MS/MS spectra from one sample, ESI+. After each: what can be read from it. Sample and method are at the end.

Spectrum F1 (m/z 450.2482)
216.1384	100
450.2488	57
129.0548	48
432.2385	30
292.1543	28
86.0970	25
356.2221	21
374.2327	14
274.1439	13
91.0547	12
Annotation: Fragments: 432.2385 C24H34NO6+, 356.2221 C22H30NO3+, 292.1543 C16H22NO4+, 216.1384 C14H18NO+, 129.0548 C6H9O3+, 86.0970 C5H12N+. Likely formula C24H35NO7 ([M+H]+, ion C24H36NO7+). Confidence 0.84. RT 6.3 min.

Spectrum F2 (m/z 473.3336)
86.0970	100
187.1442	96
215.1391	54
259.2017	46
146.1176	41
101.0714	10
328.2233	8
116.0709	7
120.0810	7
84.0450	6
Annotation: Assigned ions: 187.1442 C9H19N2O2+, 86.0970 C5H12N+. Likely formula C23H44N4O6 ([M+H]+, ion C23H45N4O6+). Confidence 0.99. RT 6.2 min.
Possible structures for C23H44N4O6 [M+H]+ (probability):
- 0.10 COC(=O)C(CC(C)C)NC(=O)C(CC(C)C)NC(=O)C(CC(C)C)NC(=O)C(N)C(C)O (in silico)
- 0.90 none of these

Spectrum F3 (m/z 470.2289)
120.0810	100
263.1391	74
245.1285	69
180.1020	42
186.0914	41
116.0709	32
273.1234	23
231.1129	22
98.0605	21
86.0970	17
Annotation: Fragments: 273.1234 C15H17N2O3+, 263.1391 C14H19N2O3+, 245.1285 C14H17N2O2+, 186.0914 C12H12NO+, 180.1020 C10H14NO2+, 116.0709 C5H10NO2+. Likely formula C25H31N3O6 ([M+H]+, ion C25H32N3O6+). Class: Polypeptides. Confidence 0.99. RT 6.3 min.
Possible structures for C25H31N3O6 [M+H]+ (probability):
- 0.12 COC(=O)CCC(N)C(=O)NC(Cc1ccccc1)C(=O)NC(Cc1ccccc1)C(=O)OC (in silico)
- 0.88 none of these

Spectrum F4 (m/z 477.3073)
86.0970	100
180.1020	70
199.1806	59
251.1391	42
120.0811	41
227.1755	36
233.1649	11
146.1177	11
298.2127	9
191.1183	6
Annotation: Fragments: 199.1806 C11H23N2O+, 180.1020 C10H14NO2+, 86.0970 C5H12N+. Likely formula C25H40N4O5 ([M+H]+, ion C25H41N4O5+). Class: Polypeptides. Confidence 0.99. RT 6.2 min.

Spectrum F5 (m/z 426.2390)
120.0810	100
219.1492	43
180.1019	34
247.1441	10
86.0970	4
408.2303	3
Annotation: Likely formula C24H31N3O4 ([M+H]+, ion C24H32N3O4+). Confidence 0.99. RT 6.3 min.
Possible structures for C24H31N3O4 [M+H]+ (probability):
- 0.15 COC(=O)C(Cc1ccccc1)NC(=O)C(NC(=O)C(N)Cc1ccccc1)C(C)C (in silico)
- 0.85 none of these

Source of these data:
Study organism: Lingulodinium
Instrument: Q Exactive
Preparation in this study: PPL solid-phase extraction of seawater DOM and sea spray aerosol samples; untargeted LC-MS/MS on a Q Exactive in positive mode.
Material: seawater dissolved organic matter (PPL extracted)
Setting: coastal pier, red tide bloom
Method: positive mode
Project: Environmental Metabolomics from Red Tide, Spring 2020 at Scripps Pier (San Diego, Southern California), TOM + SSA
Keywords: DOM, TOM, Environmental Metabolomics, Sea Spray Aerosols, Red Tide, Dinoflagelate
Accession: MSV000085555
